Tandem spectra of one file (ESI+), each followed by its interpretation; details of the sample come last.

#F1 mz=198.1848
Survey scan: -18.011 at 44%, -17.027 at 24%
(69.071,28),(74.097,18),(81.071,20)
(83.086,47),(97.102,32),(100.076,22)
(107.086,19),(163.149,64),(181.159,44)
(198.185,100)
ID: The ion is C12H24NO+. Retention time: 12.8 min. Energy setting: 30.
Assigned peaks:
  69.071 = C5H9+ (loss of C7H15NO)
  74.097 = C4H12N+ (loss of C8H12O)
  81.071 = C6H9+ (loss of C6H15NO)
  83.086 = C6H11+ (loss of C6H13NO)
  97.102 = C7H13+ (loss of C5H11NO)
  100.076 = C5H10NO+ (loss of C7H14)
  107.086 = C8H11+ (loss of C4H13NO)
  163.149 = C12H19+ (loss of H2O + NH3)
  181.159 = C12H21O+ (loss of NH3)
  198.185 = C12H24NO+ (precursor)

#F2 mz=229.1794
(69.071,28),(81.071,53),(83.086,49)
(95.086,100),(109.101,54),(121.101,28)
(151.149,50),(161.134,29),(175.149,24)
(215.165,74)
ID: Ion C13H25O3+, likely [M+H]+ of C13H24O3; structure open. Class: Fatty Acyls. Retention time: 12.9 min. Energy setting: 30.
Assigned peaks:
  69.071 = C5H9+ (loss of C8H16O3)
  81.071 = C6H9+ (loss of C7H16O3)
  83.086 = C6H11+ (loss of C7H14O3)
  95.086 = C7H11+ (loss of C6H14O3)
  109.101 = C8H13+ (loss of C5H12O3)
  121.101 = C9H13+ (loss of C4H12O3)
  151.149 = C11H19+ (loss of C2H6O3)
  161.134 = C12H17+ (loss of CH8O3)
  175.149 = C13H19+ (loss of 3 H2O)
  215.165 = C12H23O3+ (loss of CH2)

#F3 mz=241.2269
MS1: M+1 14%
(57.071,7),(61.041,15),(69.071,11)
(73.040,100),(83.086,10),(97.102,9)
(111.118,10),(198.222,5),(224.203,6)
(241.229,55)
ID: Ion C14H29N2O+, likely [M+H]+ of C14H28N2O; structure open. Retention time: 12.9 min. Energy setting: 30.
Chance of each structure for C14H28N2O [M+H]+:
  4-undecylimidazolidin-2-one, CCCCCCCCCCCC1CNC(=O)N1 (8%)
  5,5-dipentyl-1,3-diazinan-2-one, CCCCCC1(CCCCC)CNC(=O)NC1 (7%)
  4,5,6-tri(propan-2-yl)-1,3-diazepan-2-one, CC(C)C1CNC(=O)NC(C(C)C)C1C(C)C (4%)
  CCCCCC1(CCCCC)CCNC(=O)N1 (in silico) (3%)
  none of these (78%)
Assigned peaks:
  57.071 = C4H9+ (loss of C10H20N2O)
  69.071 = C5H9+ (loss of C9H20N2O)
  73.040 = C2H5N2O+ (loss of C12H24)
  83.086 = C6H11+ (loss of C8H18N2O)
  97.102 = C7H13+ (loss of C7H16N2O)
  111.118 = C8H15+ (loss of C6H14N2O)
  198.222 = C13H28N+ (loss of HNCO)
  224.203 = C14H26NO+ (loss of NH3)
  241.229 = C14H29N2O+ (precursor)

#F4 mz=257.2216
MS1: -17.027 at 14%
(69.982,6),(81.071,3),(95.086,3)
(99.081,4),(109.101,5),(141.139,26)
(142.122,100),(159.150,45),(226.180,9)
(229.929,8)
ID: Ion C14H29N2O2+, likely [M+H]+ of C14H28N2O2; structure open. Class: Fatty Acyls. Retention time: 13.0 min. Energy setting: 30.
Chance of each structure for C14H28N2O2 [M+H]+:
  N-[2-(hexanoylamino)ethyl]hexanamide, CCCCCC(=O)NCCNC(=O)CCCCC (36%)
  2-ethyl-N-[2-(2-ethylbutanoylamino)ethyl]butanamide, CCC(CC)C(=O)NCCNC(=O)C(CC)CC (6%)
  none of these (58%)
Assigned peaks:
  109.101 = C8H13+ (loss of C6H16N2O2)
  141.139 = C8H17N2+ (loss of C6H12O2)
  142.122 = C8H16NO+ (loss of C6H13NO)
  159.150 = C8H19N2O+ (loss of C6H10O)

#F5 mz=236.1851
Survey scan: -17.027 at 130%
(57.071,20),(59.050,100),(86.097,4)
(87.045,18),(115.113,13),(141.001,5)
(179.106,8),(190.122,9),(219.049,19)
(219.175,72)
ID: The ion is C11H26NO4+. This ion alone may not settle the call. Retention time: 13.2 min. Energy setting: 30.
Assigned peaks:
  57.071 = C4H9+ (loss of C7H17NO4)
  59.050 = C3H7O+ (loss of C8H19NO3)
  87.045 = C4H7O2+ (loss of C7H19NO2)
  115.113 = C7H15O+ (loss of C4H11NO3)

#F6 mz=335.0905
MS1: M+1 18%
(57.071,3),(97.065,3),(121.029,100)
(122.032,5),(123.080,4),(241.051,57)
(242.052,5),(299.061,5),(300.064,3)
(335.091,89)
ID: Best ion formula, uncertain: C20H15O5+. Retention time: 13.2 min. Energy setting: 30.
Assigned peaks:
  121.029 = C7H5O2+
  241.051 = C14H9O4+ (loss of C6H6O)
  335.091 = C20H15O5+ (precursor)

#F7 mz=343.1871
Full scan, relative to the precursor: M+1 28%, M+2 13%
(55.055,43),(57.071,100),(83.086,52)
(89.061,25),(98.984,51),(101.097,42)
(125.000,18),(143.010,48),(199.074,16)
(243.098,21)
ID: Ion C14H32O7P+, likely [M+H]+ of C14H31O7P; structure open. Class: Organic phosphoric acids and derivatives. Retention time: 13.2 min. Energy setting: 30.
Chance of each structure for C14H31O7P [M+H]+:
  bis(2-butoxyethyl) 2-hydroxyethyl phosphate, CCCCOCCOP(=O)(OCCO)OCCOCCCC (30%)
  CCCCOCCOCCOP(=O)(O)OCCOCCCC (in silico) (11%)
  none of these (59%)
Assigned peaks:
  55.055 = C4H7+
  57.071 = C4H9+
  83.086 = C6H11+
  89.061 = C4H9O2+
  98.984 = H4O4P+
  101.097 = C6H13O+
  125.000 = C2H6O4P+
  143.010 = C2H8O5P+
  199.074 = C6H16O5P+ (loss of C8H16O2)

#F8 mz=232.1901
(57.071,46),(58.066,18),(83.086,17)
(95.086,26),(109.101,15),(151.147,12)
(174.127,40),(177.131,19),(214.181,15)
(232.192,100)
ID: The ion is C12H26NO3+. Retention time: 13.4 min. Energy setting: 30.
Assigned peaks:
  57.071 = C4H9+ (loss of C8H17NO3)
  83.086 = C6H11+ (loss of C6H15NO3)
  95.086 = C7H11+ (loss of C5H15NO3)
  109.101 = C8H13+ (loss of C4H13NO3)
  214.181 = C12H24NO2+ (loss of H2O)
  232.192 = C12H26NO3+ (precursor)

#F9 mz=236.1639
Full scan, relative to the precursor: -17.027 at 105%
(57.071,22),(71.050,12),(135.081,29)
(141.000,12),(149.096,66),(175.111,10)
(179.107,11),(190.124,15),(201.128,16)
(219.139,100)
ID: Ion C14H22NO2+, likely [M+NH4]+ of C14H18O2; structure open. Retention time: 13.5 min. Energy setting: 30.
Assigned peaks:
  57.071 = C4H9+ (loss of C10H13NO2)
  71.050 = C4H7O+ (loss of C10H15NO)
  135.081 = C9H11O+ (loss of C5H11NO)
  149.096 = C10H13O+ (loss of C4H9NO)
  179.107 = C11H15O2+ (loss of C3H7N)
  190.124 = C12H16NO+ (loss of C2H6O)
  201.128 = C14H17O+ (loss of H2O + NH3)
  219.139 = C14H19O2+ (loss of NH3)

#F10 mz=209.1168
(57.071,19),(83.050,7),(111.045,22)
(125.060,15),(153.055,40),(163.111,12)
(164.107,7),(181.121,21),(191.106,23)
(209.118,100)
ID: The ion is C12H17O3+. Retention time: 13.6 min. Energy setting: 30.
Assigned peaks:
  57.071 = C4H9+ (loss of C8H8O3)
  83.050 = C5H7O+ (loss of C7H10O2)
  111.045 = C6H7O2+ (loss of C6H10O)
  125.060 = C7H9O2+ (loss of C5H8O)
  153.055 = C8H9O3+ (loss of C4H8)
  209.118 = C12H17O3+ (precursor)

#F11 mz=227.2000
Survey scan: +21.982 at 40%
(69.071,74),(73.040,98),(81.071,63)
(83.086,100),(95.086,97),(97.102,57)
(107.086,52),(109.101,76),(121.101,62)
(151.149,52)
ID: Ion C14H27O2+, likely [M+H]+ of C14H26O2; structure open. Retention time: 13.6 min. Energy setting: 30.
Assigned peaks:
  69.071 = C5H9+ (loss of C9H18O2)
  81.071 = C6H9+ (loss of C8H18O2)
  83.086 = C6H11+ (loss of C8H16O2)
  95.086 = C7H11+ (loss of C7H16O2)
  97.102 = C7H13+ (loss of C7H14O2)
  107.086 = C8H11+ (loss of C6H16O2)
  109.101 = C8H13+ (loss of C6H14O2)
  121.101 = C9H13+ (loss of C5H14O2)
  151.149 = C11H19+ (loss of C3H8O2)

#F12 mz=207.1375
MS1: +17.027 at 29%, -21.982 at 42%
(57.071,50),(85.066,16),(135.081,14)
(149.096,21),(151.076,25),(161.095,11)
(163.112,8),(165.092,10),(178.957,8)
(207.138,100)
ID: Ion C13H19O2+, likely [M+H]+ of C13H18O2; structure open. Retention time: 13.6 min. Energy setting: 30.
Assigned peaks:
  57.071 = C4H9+ (loss of C9H10O2)
  85.066 = C5H9O+ (loss of C8H10O)
  135.081 = C9H11O+ (loss of C4H8O)
  149.096 = C10H13O+ (loss of C3H6O)
  151.076 = C9H11O2+ (loss of C4H8)
  163.112 = C11H15O+ (loss of C2H4O)
  165.092 = C10H13O2+ (loss of C3H6)
  207.138 = C13H19O2+ (precursor)

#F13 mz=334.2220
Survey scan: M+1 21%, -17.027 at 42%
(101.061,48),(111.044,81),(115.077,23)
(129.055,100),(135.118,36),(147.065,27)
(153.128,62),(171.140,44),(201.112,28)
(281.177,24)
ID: Ion C16H32NO6+, likely [M+NH4]+ of C16H28O6; structure open. Retention time: 13.7 min. Energy setting: 30.
Chance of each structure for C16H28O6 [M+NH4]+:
  O=C(O)CCCCCCCCCOC(=O)CCCCC(=O)O (in silico) (13%)
  none of these (87%)
Assigned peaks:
  101.061 = C5H9O2+
  111.044 = C6H7O2+
  115.077 = C6H11O2+
  129.055 = C6H9O3+
  135.118 = C10H15+ (loss of C6H17NO6)
  147.065 = C6H11O4+ (loss of C10H21NO2)
  153.128 = C10H17O+ (loss of C6H15NO5)

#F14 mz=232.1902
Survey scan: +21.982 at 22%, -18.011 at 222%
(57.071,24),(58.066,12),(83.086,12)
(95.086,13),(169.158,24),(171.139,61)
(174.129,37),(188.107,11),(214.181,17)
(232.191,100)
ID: The ion is C12H26NO3+. Retention time: 13.8 min. Energy setting: 30.
Assigned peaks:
  57.071 = C4H9+ (loss of C8H17NO3)
  58.066 = C3H8N+ (loss of C9H18O3)
  83.086 = C6H11+ (loss of C6H15NO3)
  95.086 = C7H11+ (loss of C5H15NO3)
  171.139 = C10H19O2+ (loss of C2H7NO)
  214.181 = C12H24NO2+ (loss of H2O)
  232.191 = C12H26NO3+ (precursor)

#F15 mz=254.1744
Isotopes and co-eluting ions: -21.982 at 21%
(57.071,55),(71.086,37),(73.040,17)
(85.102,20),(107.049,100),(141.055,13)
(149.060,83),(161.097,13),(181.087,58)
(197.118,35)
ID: Ion C14H24NO3+, likely [M+NH4]+ of C14H20O3; structure open. Retention time: 13.8 min. Energy setting: 30.
Chance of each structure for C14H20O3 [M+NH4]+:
  methyl 3-[4-[(2-methylpropan-2-yl)oxy]phenyl]propanoate, COC(=O)CCc1ccc(OC(C)(C)C)cc1 (29%)
  none of these (71%)
Assigned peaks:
  57.071 = C4H9+ (loss of C10H15NO3)
  71.086 = C5H11+ (loss of C9H13NO3)
  85.102 = C6H13+ (loss of C8H11NO3)
  107.049 = C7H7O+ (loss of C7H17NO2)
  141.055 = C7H9O3+ (loss of C7H15N)
  161.097 = C11H13O+ (loss of C3H11NO2)
  181.087 = C10H13O3+ (loss of C4H11N)
  197.118 = C11H17O3+ (loss of C3H7N)

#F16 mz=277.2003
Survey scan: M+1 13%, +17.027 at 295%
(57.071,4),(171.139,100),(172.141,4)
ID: Ion C14H29O5+, likely [M+H]+ of C14H28O5; structure open. Class: Fatty Acyls. Retention time: 14.0 min. Energy setting: 30.
Chance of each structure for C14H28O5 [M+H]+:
  2-[2-(2-hydroxyethoxy)ethoxy]ethyl octanoate, CCCCCCCC(=O)OCCOCCOCCO (46%)
  none of these (54%)
Assigned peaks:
  171.139 = C10H19O2+ (loss of C4H10O3)

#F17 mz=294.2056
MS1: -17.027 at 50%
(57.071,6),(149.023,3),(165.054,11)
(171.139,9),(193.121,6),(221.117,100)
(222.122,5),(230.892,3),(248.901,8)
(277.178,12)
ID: The ion is C17H28NO3+. This ion alone may not settle the call. Retention time: 14.1 min. Energy setting: 30.
Assigned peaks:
  57.071 = C4H9+
  165.054 = C9H9O3+ (loss of C8H19N)
  171.139 = C10H19O2+ (loss of C7H9NO)
  221.117 = C13H17O3+ (loss of C4H11N)

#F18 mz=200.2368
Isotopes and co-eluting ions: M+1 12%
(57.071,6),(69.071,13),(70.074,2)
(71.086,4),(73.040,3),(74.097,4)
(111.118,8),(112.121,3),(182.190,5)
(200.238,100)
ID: The ion is C13H30N+. Retention time: 14.1 min. Energy setting: 30.
Assigned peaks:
  57.071 = C4H9+ (loss of C9H21N)
  69.071 = C5H9+ (loss of C8H21N)
  71.086 = C5H11+ (loss of C8H19N)
  200.238 = C13H30N+ (precursor)

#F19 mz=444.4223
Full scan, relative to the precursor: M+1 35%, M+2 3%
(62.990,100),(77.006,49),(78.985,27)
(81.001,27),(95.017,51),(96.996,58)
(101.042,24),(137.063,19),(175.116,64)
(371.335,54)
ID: Unassigned. Retention time: 14.2 min. Energy setting: 30.

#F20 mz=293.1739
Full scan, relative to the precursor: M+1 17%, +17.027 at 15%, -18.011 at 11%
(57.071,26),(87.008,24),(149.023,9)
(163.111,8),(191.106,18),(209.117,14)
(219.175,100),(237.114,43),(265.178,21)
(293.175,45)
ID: Ion C17H25O4+, likely [M+H]+ of C17H24O4; structure open. Retention time: 14.3 min. Energy setting: 30.
Chance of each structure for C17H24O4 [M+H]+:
  3-(3,5-ditert-butyl-4-hydroxyphenyl)-2-oxopropanoic acid, CC(C)(C)c1cc(CC(=O)C(=O)O)cc(C(C)(C)C)c1O (48%)
  none of these (52%)
Assigned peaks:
  57.071 = C4H9+
  87.008 = C3H3O3+
  149.023 = C8H5O3+ (loss of C9H20O)
  209.117 = C12H17O3+ (loss of C5H8O)
  219.175 = C15H23O+ (loss of C2H2O3)
  237.114 = C13H17O4+ (loss of C4H8)
  293.175 = C17H25O4+ (precursor)

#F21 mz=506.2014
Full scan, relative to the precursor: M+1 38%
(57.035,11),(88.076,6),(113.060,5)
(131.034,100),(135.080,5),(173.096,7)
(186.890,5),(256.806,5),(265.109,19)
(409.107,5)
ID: Ion C25H32NO10+, likely [M+NH4]+ of C25H28O10; structure open. Retention time: 14.4 min. Energy setting: 30.
Chance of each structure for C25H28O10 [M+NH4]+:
  CC(C)(c1ccc(OCC(COC=O)OC=O)cc1)c1ccc(OCC(COC=O)OC=O)cc1 (in silico) (21%)
  none of these (79%)
Assigned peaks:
  57.035 = C3H5O+
  113.060 = C6H9O2+
  131.034 = C5H7O4+
  135.080 = C9H11O+
  173.096 = C12H13O+
  265.109 = C14H17O5+

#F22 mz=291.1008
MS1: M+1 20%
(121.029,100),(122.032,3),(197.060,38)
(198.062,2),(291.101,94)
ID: No annotation. Retention time: 14.4 min. Energy setting: 30.

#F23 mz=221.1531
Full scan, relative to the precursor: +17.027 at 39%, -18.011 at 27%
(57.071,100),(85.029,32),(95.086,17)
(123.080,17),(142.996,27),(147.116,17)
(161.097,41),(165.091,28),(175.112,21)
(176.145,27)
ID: The ion is C14H21O2+. Retention time: 14.6 min. Energy setting: 30.
Chance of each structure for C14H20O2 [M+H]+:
  3,5-Di-tert-butyl-o-benzoquinone, CC(C)(C)C1=CC(=O)C(=O)C(C(C)(C)C)=C1 (30%)
  5,5-bis(3-methylbut-2-enyl)furan-2-one, CC(C)=CCC1(CC=C(C)C)C=CC(=O)O1 (5%)
  none of these (65%)
Assigned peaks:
  57.071 = C4H9+ (loss of C10H12O2)
  85.029 = C4H5O2+ (loss of C10H16)
  95.086 = C7H11+ (loss of C7H10O2)
  123.080 = C8H11O+ (loss of C6H10O)
  161.097 = C11H13O+ (loss of C3H8O)
  165.091 = C10H13O2+ (loss of C4H8)
  175.112 = C12H15O+ (loss of C2H6O)

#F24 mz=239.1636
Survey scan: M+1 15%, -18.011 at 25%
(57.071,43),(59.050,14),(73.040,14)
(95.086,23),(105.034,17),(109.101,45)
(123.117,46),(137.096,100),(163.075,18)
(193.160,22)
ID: Ion C14H23O3+, likely [M+H]+ of C14H22O3; structure open. Retention time: 14.7 min. Energy setting: 30.
Assigned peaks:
  57.071 = C4H9+ (loss of C10H14O3)
  59.050 = C3H7O+ (loss of C11H16O2)
  95.086 = C7H11+ (loss of C7H12O3)
  105.034 = C7H5O+ (loss of C7H18O2)
  109.101 = C8H13+ (loss of C6H10O3)
  123.117 = C9H15+ (loss of C5H8O3)
  137.096 = C9H13O+ (loss of C5H10O2)
  193.160 = C13H21O+ (loss of CH2O2)

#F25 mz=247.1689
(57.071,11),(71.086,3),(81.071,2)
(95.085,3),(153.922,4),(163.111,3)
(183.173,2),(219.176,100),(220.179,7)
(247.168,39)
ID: The ion is C16H23O2+. Retention time: 14.8 min. Energy setting: 30.
Chance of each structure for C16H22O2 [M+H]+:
  CC(C)(C)c1cc(C=O)c(C(C)(C)C)cc1C=O (in silico) (11%)
  none of these (89%)
Assigned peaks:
  57.071 = C4H9+ (loss of C12H14O2)
  219.176 = C15H23O+ (loss of CO)
  247.168 = C16H23O2+ (precursor)

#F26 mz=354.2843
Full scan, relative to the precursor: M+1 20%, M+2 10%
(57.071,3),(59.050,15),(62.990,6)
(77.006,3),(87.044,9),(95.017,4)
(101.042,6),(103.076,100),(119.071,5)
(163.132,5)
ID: Ion C17H40NO6+, likely [M+NH4]+ of C17H36O6; structure open. Class: Organooxygen compounds. Retention time: 14.8 min. Energy setting: 30.
Chance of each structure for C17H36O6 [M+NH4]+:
  CCCCOCCOCCOCOCCOCCOCCCC (42%)
  none of these (58%)
Assigned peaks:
  59.050 = C3H7O+
  87.044 = C4H7O2+
  103.076 = C5H11O2+
  119.071 = C5H11O3+

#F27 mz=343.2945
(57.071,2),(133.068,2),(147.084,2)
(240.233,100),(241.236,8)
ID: The ion is C19H39N2O3+. Class: Carboxylic acids and derivatives. Retention time: 14.9 min. Energy setting: 30.
Assigned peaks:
  240.233 = C15H30NO+ (loss of C4H9NO2)

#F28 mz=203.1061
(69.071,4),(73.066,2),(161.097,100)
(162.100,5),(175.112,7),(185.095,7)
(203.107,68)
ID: The ion is C13H15O2+. Retention time: 14.9 min. Energy setting: 30.
Assigned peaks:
  161.097 = C11H13O+ (loss of C2H2O)
  175.112 = C12H15O+ (loss of CO)
  203.107 = C13H15O2+ (precursor)

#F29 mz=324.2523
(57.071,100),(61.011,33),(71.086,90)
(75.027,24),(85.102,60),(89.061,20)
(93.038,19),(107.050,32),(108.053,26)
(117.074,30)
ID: The ion is C19H34NO3+. Retention time: 15.0 min. Energy setting: 30.
Assigned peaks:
  57.071 = C4H9+
  71.086 = C5H11+
  85.102 = C6H13+
  107.050 = C7H7O+

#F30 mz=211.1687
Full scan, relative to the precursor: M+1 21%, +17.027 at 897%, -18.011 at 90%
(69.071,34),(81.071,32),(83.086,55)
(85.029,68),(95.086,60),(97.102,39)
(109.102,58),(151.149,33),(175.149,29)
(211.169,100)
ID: The ion is C13H23O2+. Retention time: 15.1 min. Energy setting: 30.
Assigned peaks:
  69.071 = C5H9+ (loss of C8H14O2)
  81.071 = C6H9+ (loss of C7H14O2)
  83.086 = C6H11+ (loss of C7H12O2)
  85.029 = C4H5O2+ (loss of C9H18)
  95.086 = C7H11+ (loss of C6H12O2)
  97.102 = C7H13+ (loss of C6H10O2)
  109.102 = C8H13+ (loss of C5H10O2)
  151.149 = C11H19+ (loss of C2H4O2)
  175.149 = C13H19+ (loss of 2 H2O)
  211.169 = C13H23O2+ (precursor)

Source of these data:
Sample origin: Homo sapiens
Acquired on: Agilent 6545 QTOF
This injection: material: breast cancer cells; genotype: control (empty vector); extract: 80% methanol; strain: MDA-MB-231; chromatography: Reversed phase; Agilent InfityLab Poroshell 120 SB-C18 (100 x 2.1mm, 2.7um)
Project: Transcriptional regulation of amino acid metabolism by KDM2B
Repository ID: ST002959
